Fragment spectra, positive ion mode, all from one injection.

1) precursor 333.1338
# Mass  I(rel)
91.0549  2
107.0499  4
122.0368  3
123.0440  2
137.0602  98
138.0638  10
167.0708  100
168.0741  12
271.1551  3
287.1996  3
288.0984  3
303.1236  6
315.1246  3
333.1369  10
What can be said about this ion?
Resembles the [M+H]+ spectrum of Epiafzelechin Trimethyl Ether (COc1ccc(C2Oc3cc(OC)cc(OC)c3CC2O)cc1, m/z 317.1384); the precursor differs by +O. (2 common, 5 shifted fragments) That gives C18H20O6 ([M+H]+). Treat the relationship as a lead only. RT 9.9 min.
Peak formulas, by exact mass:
333.1369 = precursor
167.0708 = C9H11O3+ (loss of C9H10O3)
137.0602 = C8H9O2+ (loss of C10H12O4)
123.0440 = C7H7O2+
107.0499 = C7H7O+
91.0549 = C7H7+

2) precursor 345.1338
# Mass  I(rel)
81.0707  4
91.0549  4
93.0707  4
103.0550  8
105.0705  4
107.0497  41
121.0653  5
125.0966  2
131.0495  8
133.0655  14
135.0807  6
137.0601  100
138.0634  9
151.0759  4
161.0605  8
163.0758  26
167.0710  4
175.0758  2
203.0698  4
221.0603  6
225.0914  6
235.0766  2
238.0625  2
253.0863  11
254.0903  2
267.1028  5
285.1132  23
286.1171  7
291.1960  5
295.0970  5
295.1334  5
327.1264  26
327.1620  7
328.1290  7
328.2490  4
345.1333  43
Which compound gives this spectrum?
C19H21O6+; most likely C19H20O6 as [M+H]+. No structure assigned. (p = 0.77). RT 9.9 min.
Peak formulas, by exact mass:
345.1333 = precursor
295.0970 = C18H15O4+ (loss of CH6O2)
285.1132 = C17H17O4+ (loss of C2H4O2)
267.1028 = C17H15O3+ (loss of C2H6O3)
253.0863 = C16H13O3+ (loss of C3H8O3)
225.0914 = C15H13O2+ (loss of C4H8O4)
167.0710 = C9H11O3+ (loss of C10H10O3)
163.0758 = C10H11O2+ (loss of C9H10O4)
161.0605 = C10H9O2+ (loss of C9H12O4)
137.0601 = C8H9O2+
135.0807 = C9H11O+
133.0655 = C9H9O+
131.0495 = C9H7O+
121.0653 = C8H9O+
107.0497 = C7H7O+
105.0705 = C8H9+
103.0550 = C8H7+

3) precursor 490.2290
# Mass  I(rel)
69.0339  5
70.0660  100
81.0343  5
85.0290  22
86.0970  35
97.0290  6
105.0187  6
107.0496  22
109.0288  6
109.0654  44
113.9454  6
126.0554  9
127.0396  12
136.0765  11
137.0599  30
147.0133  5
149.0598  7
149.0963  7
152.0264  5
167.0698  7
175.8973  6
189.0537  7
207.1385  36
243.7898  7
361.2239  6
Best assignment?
Composition C22H36NO11+; not identified further. (p = 0.98). RT 9.9 min.
Peak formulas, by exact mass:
361.2239 = C18H33O7+ (loss of C4H3NO4)
207.1385 = C13H19O2+
149.0963 = C10H13O+
149.0598 = C9H9O2+
137.0599 = C8H9O2+
127.0396 = C6H7O3+
109.0654 = C7H9O+
109.0288 = C6H5O2+
107.0496 = C7H7O+
105.0187 = C3H5O4+
97.0290 = C5H5O2+
85.0290 = C4H5O2+
81.0343 = C5H5O+
69.0339 = C4H5O+

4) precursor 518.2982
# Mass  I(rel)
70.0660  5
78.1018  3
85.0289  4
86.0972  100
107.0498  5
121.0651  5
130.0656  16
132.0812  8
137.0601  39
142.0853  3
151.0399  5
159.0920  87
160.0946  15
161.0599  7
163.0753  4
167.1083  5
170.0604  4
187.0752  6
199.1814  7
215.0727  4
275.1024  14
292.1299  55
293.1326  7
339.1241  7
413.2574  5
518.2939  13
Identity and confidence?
C26H40N5O6+; most likely C26H39N5O6 as [M+H]+. No structure assigned. (p = 0.99). RT 9.9 min.
Peak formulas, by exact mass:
518.2939 = precursor
413.2574 = C23H33N4O3+ (loss of C3H7NO3)
292.1299 = C14H18N3O4+
275.1024 = C12H13N5O3+•
199.1814 = C11H23N2O+
170.0604 = C11H8NO+
167.1083 = C10H15O2+
161.0599 = C10H9O2+
159.0920 = C10H11N2+
151.0399 = C8H7O3+
137.0601 = C8H9O2+
132.0812 = C9H10N+
130.0656 = C9H8N+
121.0651 = C8H9O+
107.0498 = C7H7O+
86.0972 = C5H12N+
70.0660 = C4H8N+

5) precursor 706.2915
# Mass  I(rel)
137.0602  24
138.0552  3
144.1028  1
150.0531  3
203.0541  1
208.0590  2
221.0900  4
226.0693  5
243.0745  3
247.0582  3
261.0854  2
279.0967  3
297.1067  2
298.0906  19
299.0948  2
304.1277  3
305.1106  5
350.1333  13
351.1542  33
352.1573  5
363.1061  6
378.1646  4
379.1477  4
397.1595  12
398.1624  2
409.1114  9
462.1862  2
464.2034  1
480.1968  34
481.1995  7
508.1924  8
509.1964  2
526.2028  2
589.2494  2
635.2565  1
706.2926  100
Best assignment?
No annotation. RT 9.9 min.

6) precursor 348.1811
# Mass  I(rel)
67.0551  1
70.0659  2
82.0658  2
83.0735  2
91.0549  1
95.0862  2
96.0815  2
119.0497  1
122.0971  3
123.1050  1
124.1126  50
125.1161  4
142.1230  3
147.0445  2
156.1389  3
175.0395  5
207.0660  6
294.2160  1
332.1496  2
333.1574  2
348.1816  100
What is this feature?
C19H26NO5+; most likely C19H25NO5 as [M+H]+. No structure assigned. (p = 0.99). RT 9.9 min.
Peak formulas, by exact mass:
348.1816 = precursor
207.0660 = C11H11O4+ (loss of C8H15NO)
175.0395 = C10H7O3+ (loss of C9H19NO2)
156.1389 = C9H18NO+ (loss of C10H8O4)
147.0445 = C9H7O2+
142.1230 = C8H16NO+
124.1126 = C8H14N+
122.0971 = C8H12N+
95.0862 = C7H11+
82.0658 = C5H8N+
Possible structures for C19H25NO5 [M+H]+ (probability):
COc1cc(C=CC(=O)OCC2CCN3CCCC23)cc(OC)c1O (in silico) 0.16
not listed 0.84

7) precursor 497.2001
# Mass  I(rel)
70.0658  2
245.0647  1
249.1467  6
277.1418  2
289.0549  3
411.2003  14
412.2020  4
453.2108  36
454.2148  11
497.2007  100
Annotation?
C22H34NaO11+; most likely C22H34O11 as [M+Na]+. No structure assigned. (p = 0.97). RT 10.0 min.
Peak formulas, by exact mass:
497.2007 = precursor
453.2108 = C21H34NaO9+ (loss of CO2)
411.2003 = C19H32NaO8+ (loss of C3H2O3)
289.0549 = C9H14NaO9+
277.1418 = C14H22NaO4+
249.1467 = C13H22NaO3+

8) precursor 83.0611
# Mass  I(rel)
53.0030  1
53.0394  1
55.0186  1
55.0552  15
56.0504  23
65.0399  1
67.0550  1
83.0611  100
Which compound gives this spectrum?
Unassigned. RT 10.0 min.

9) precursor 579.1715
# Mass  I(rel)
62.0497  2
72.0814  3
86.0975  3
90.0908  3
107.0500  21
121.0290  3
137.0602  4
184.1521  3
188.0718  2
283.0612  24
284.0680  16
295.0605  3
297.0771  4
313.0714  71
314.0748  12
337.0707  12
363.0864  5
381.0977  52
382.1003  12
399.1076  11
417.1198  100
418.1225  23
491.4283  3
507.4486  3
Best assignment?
C27H30O14, [M+H]+: CC1OC(Oc2cc(O)c3c(=O)cc(-c4ccc(O)cc4)oc3c2C2OC(CO)C(O)C(O)C2O)C(O)C(O)C1O or an isomer (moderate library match). Compound class: Phenylpropanoids and polyketides > Flavonoids. RT 10.1 min.
Peak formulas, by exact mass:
417.1198 = C21H21O9+ (loss of C6H10O5)
381.0977 = C21H17O7+ (loss of C6H14O7)
313.0714 = C17H13O6+
297.0771 = C17H13O5+
283.0612 = C16H11O5+
121.0290 = C7H5O2+

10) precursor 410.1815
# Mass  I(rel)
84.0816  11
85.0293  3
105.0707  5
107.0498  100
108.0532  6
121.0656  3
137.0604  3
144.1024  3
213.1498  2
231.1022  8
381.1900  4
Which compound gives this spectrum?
C20H28NO8+; most likely C20H24O8 as [M+NH4]+. No structure assigned. (p = 0.97). RT 10.1 min.
Peak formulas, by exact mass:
231.1022 = C14H15O3+ (loss of C6H13NO5)
107.0498 = C7H7O+
105.0707 = C8H9+

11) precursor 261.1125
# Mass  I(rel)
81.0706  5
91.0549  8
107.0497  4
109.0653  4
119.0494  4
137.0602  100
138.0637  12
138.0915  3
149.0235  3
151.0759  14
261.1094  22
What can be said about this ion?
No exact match. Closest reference: Dihydroresveratrol, Oc1ccc(CCc2cc(O)cc(O)c2)cc1 ([M+H]+ 231.1016), shifted by +30.0106 (+CH2O). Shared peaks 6, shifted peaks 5. Formula C15H16O4, [M+H]+. Treat the relationship as a lead only. RT 10.2 min.
Peak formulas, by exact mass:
151.0759 = C9H11O2+ (loss of C6H6O2)
137.0602 = C8H9O2+ (loss of C7H8O2)
119.0494 = C8H7O+ (loss of C7H10O3)
109.0653 = C7H9O+ (loss of C8H8O3)
107.0497 = C7H7O+ (loss of C8H10O3)
91.0549 = C7H7+ (loss of C8H10O4)
81.0706 = C6H9+ (loss of C9H8O4)

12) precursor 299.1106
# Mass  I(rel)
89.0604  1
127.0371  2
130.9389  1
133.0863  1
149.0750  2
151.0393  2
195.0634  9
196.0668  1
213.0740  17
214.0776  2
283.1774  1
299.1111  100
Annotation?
C12H20NaO7+; most likely C12H20O7 as [M+Na]+. No structure assigned. (p = 0.99). RT 10.2 min.
Peak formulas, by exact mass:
299.1111 = precursor
213.0740 = C8H14NaO5+ (loss of C4H6O2)
195.0634 = C8H12NaO4+ (loss of C4H8O3)
151.0393 = C8H7O3+ (loss of C4H13NaO4)
127.0371 = C4H8NaO3+ (loss of C8H12O4)
89.0604 = C4H9O2+
Possible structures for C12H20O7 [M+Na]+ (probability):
3R-[3R-(3R-Hydroxybutyryloxy)-butyryloxy)buteric acid, CC(O)CC(=O)OC(C)CC(=O)OC(C)CC(=O)O 0.37
not listed 0.63

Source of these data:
Species: Cyrtopodium glutiniferum
Mass spectrometer: Q Exactive Plus
Preparation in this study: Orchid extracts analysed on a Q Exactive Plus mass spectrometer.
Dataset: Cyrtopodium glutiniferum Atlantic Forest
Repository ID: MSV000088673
